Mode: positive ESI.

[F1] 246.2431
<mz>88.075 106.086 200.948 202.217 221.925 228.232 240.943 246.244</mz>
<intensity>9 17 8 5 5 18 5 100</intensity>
<ion>"C4H10NO+ (C10H22O lost)" "C4H12NO2+ (C10H20 lost)" "" "C12H28NO+ (C2H4O lost)" "" "C14H30NO+ (H2O lost)" "" "C14H32NO2+ precursor"</ion>
Composition C14H32NO2+; not identified further. Observed at 4.5 min.
Ranked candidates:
- 2-[decyl(2-hydroxyethyl)amino]ethanol, CCCCCCCCCCN(CCO)CCO as [M+H]+ (16%)
- Myristic acid, CCCCCCCCCCCCCC(=O)O as [M+NH4]+ (6%)
- something else (78%)

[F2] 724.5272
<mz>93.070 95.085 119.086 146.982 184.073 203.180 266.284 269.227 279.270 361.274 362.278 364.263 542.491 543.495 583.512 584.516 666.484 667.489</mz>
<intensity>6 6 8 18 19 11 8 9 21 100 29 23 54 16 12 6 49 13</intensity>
<ion>"C7H9+" "C7H11+" "C9H11+" "" "" "C15H23+" "C18H36N+" "C20H29+" "C19H35O+" "C23H37O3+" "" "" "" "" "C39H67O3+ (C2H8NO4P lost)" "C35H71NO3P+ (C6H4O4 lost)" "C38H69NO6P+ (C3H6O lost)" ""</ion>
Composition C41H75NO7P+; not identified further. Observed at 7.5 min.

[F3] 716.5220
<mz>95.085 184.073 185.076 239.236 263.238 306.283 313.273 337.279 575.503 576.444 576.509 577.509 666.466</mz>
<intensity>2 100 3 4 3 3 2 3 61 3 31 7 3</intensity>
<ion>"" "" "" "C16H31O+" "" "" "" "" "C37H67O4+ (C2H8NO4P lost)" "" "C33H71NO4P+ (C6H4O4 lost)" "" ""</ion>
Composition C39H75NO8P+; not identified further. Class: Glycerophospholipids. Observed at 7.6 min.

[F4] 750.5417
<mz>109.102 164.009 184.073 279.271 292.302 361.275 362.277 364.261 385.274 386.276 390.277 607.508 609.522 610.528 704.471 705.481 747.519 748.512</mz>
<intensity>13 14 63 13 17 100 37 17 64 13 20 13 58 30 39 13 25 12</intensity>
<ion>"C8H13+" "" "" "" "C20H38N+" "C23H37O3+" "" "C18H39NO4P+" "" "" "" "" "" "" "" "" "" ""</ion>
Composition C43H77NO7P+; not identified further. Observed at 7.8 min.

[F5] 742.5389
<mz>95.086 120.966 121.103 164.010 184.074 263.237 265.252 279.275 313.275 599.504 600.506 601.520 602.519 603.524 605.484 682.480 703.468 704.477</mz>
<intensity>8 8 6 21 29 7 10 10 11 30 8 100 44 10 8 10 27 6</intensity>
<ion>"C7H11+" "" "" "" "" "C18H31O+" "C18H33O+" "" "C19H37O3+" "C39H67O4+ (C2H10NO4P lost)" "" "C39H69O4+ (C2H8NO4P lost)" "" "" "" "C38H69NO7P+ (C3H8O lost)" "" ""</ion>
Composition C41H77NO8P+; not identified further. Class: Glycerophospholipids. Observed at 7.8 min.

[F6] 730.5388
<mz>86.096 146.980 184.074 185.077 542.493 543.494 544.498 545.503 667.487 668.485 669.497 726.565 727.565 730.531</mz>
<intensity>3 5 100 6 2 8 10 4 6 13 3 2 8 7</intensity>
Ion C40H77NO8P+, likely [M+H]+ of C40H76NO8P; structure open. Class: Glycerophospholipids. Observed at 8.0 min.

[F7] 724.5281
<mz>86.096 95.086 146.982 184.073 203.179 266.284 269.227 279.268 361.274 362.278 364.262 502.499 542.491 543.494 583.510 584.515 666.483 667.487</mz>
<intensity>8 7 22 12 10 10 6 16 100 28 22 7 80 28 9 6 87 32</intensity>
<ion>"C5H12N+" "C7H11+" "" "" "C15H23+" "C18H36N+" "C20H29+" "C19H35O+" "C23H37O3+" "" "" "C34H64NO+" "" "" "C39H67O3+ (C2H8NO4P lost)" "C35H71NO3P+ (C6H4O4 lost)" "C38H69NO6P+ (C3H6O lost)" ""</ion>
Composition C41H75NO7P+; not identified further. Class: Glycerophospholipids. Observed at 8.0 min.

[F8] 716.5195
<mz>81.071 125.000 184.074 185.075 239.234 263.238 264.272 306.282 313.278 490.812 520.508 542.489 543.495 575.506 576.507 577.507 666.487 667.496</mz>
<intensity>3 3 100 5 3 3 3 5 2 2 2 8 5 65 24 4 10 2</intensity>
<ion>"" "" "" "" "" "" "" "" "" "" "" "" "C33H67O5+ (C6H8NO3P lost)" "C37H67O4+ (C2H8NO4P lost)" "" "" "C38H69NO6P+ (CH6O2 lost)" ""</ion>
Composition C39H75NO8P+; not identified further. Class: Glycerophospholipids. Observed at 8.1 min.

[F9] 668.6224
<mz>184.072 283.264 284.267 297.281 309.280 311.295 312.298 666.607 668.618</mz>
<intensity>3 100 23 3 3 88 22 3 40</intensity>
<ion>"" "C18H35O2+" "" "" "" "C20H39O2+" "" "" "C41H82NO5+ precursor"</ion>
Tentative composition C41H82NO5+. Observed at 8.3 min.

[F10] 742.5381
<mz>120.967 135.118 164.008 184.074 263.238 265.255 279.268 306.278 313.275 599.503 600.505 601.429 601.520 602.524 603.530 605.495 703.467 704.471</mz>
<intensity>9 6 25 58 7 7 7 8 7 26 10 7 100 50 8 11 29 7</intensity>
<ion>"" "C10H15+" "" "" "C18H31O+" "C18H33O+" "C19H35O+" "C20H36NO+" "C19H37O3+" "C39H67O4+ (C2H10NO4P lost)" "" "" "C39H69O4+ (C2H8NO4P lost)" "" "" "" "" ""</ion>
Composition C41H77NO8P+; not identified further. Class: Glycerophospholipids. Observed at 8.3 min.

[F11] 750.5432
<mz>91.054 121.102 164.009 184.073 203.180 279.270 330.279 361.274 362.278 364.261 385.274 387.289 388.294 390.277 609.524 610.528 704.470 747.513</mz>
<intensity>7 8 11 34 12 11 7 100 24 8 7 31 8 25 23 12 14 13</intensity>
<ion>"C7H7+" "C9H13+" "" "" "C15H23+" "C19H35O+" "C22H36NO+" "C23H37O3+" "" "C18H39NO4P+" "" "C25H39O3+" "" "" "" "" "" ""</ion>
Composition C43H77NO7P+; not identified further. Class: Glycerophospholipids. Observed at 8.5 min.

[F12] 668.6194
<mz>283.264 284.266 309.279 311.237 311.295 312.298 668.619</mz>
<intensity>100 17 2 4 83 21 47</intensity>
<ion>"C18H35O2+" "" "" "" "C20H39O2+" "" "C41H82NO5+ precursor"</ion>
Tentative composition C41H82NO5+. Observed at 8.7 min.

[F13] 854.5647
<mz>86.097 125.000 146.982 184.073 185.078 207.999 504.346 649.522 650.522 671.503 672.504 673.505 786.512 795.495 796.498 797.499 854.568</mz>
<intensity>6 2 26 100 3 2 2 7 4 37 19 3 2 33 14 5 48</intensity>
<ion>"C5H12N+" "" "C2H5NaO4P+" "" "" "" "" "" "" "" "" "" "" "C45H73NaO8P+ (C3H9N lost)" "" "" "C48H82NNaO8P+ precursor"</ion>
Composition C48H82NNaO8P+; not identified further. Observed at 8.7 min.

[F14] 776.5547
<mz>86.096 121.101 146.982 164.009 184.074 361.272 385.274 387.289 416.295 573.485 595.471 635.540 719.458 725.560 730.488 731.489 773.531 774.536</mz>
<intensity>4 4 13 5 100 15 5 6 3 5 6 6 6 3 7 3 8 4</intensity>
<ion>"" "" "" "" "" "C23H37O3+" "" "C25H39O3+" "" "C37H65O4+" "" "C43H71O3+ (C2H8NO4P lost)" "" "" "" "" "" ""</ion>
Composition C45H79NO7P+; not identified further. Class: Glycerophospholipids. Observed at 8.7 min.

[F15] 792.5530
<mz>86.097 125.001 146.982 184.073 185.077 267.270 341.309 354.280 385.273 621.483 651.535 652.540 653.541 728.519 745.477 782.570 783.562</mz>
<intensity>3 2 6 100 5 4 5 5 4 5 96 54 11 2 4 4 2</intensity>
<ion>"" "" "" "" "" "" "" "" "" "C34H70O7P+ (C11H9NO lost)" "C43H71O4+ (C2H8NO4P lost)" "" "" "" "" "" ""</ion>
Composition C45H79NO8P+; not identified further. Observed at 8.9 min.

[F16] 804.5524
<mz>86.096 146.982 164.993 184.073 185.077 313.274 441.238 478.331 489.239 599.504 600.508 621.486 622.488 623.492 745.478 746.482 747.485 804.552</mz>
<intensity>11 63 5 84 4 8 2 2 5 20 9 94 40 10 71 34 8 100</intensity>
<ion>"C5H12N+" "C2H5NaO4P+" "C2H7NaO5P+" "" "" "C19H37O3+" "" "" "C25H39NaO6P+" "" "" "" "" "" "C41H71NaO8P+ (C3H9N lost)" "" "" "C44H80NNaO8P+ precursor"</ion>
Composition C44H80NNaO8P+; not identified further. Observed at 9.0 min.

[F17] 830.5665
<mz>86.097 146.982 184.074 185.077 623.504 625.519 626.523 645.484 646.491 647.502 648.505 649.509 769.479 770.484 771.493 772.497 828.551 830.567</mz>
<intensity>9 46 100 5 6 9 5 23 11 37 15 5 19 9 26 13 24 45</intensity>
<ion>"C5H12N+" "C2H5NaO4P+" "" "" "" "" "C35H74NNaO4P+" "" "" "" "" "" "" "" "C43H73NaO8P+ (C3H9N lost)" "" "" "C46H82NNaO8P+ precursor"</ion>
Composition C46H82NNaO8P+; not identified further. Class: Glycerophospholipids. Observed at 9.0 min.

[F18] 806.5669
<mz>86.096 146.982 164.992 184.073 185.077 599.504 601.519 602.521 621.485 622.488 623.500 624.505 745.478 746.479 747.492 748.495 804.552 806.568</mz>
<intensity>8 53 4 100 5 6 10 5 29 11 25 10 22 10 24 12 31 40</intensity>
<ion>"C5H12N+" "" "" "" "" "C39H67O4+" "C39H69O4+" "" "" "" "" "" "" "" "" "C42H71NO8P+ (C4H10 lost)" "" "C46H81NO8P+ precursor"</ion>
Ion C46H81NO8P+, likely [M+H]+ of C46H80NO8P; structure open. Class: Glycerophospholipids. Observed at 9.5 min.

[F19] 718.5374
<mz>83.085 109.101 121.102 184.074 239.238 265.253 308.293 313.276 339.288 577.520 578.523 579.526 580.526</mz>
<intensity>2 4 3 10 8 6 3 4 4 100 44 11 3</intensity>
<ion>"" "C8H13+" "" "" "C16H31O+" "C18H33O+" "" "" "" "C37H69O4+ (C2H8NO4P lost)" "" "" ""</ion>
Composition C39H77NO8P+; not identified further. Class: Glycerophospholipids. Observed at 9.8 min.

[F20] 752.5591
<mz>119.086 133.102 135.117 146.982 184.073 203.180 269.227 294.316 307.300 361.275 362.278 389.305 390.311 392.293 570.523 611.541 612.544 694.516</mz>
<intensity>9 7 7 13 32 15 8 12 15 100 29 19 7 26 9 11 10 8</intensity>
<ion>"C9H11+" "C10H13+" "C10H15+" "" "" "C15H23+" "C20H29+" "C20H40N+" "C21H39O+" "C23H37O3+" "" "C25H41O3+" "" "" "C38H68NO2+ (C5H11O5P lost)" "C41H71O3+ (C2H8NO4P lost)" "" "C40H73NO6P+ (C3H6O lost)"</ion>
Composition C43H79NO7P+; not identified further. Class: Glycerophospholipids. Observed at 10.1 min.

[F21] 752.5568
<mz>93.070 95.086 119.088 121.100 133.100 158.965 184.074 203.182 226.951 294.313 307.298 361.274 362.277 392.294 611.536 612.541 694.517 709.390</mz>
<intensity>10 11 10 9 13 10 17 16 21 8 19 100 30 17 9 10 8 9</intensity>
<ion>"C7H9+" "C7H11+" "" "C9H13+" "" "" "" "" "" "" "C21H39O+" "C23H37O3+" "" "" "" "" "C40H73NO6P+ (C3H6O lost)" ""</ion>
Composition C43H79NO7P+; not identified further. Class: Glycerophospholipids. Observed at 10.6 min.

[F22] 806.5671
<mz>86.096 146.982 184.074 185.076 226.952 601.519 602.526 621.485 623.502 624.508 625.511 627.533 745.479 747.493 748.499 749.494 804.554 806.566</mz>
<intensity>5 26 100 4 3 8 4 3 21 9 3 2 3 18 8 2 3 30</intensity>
<ion>"C5H12N+" "" "" "" "" "C39H69O4+" "" "" "" "" "" "" "" "C43H72O8P+ (C3H9N lost)" "" "" "" "C46H81NO8P+ precursor"</ion>
Ion C46H81NO8P+, likely [M+H]+ of C46H80NO8P; structure open. Class: Glycerophospholipids. Observed at 12.2 min.

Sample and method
Sample origin: Mus musculus
Instrument: impact
Preparation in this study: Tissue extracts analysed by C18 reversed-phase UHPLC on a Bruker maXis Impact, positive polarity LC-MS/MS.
Material: uterus
Method: C18 RP-UHPLC positive maXis Impact
Tags: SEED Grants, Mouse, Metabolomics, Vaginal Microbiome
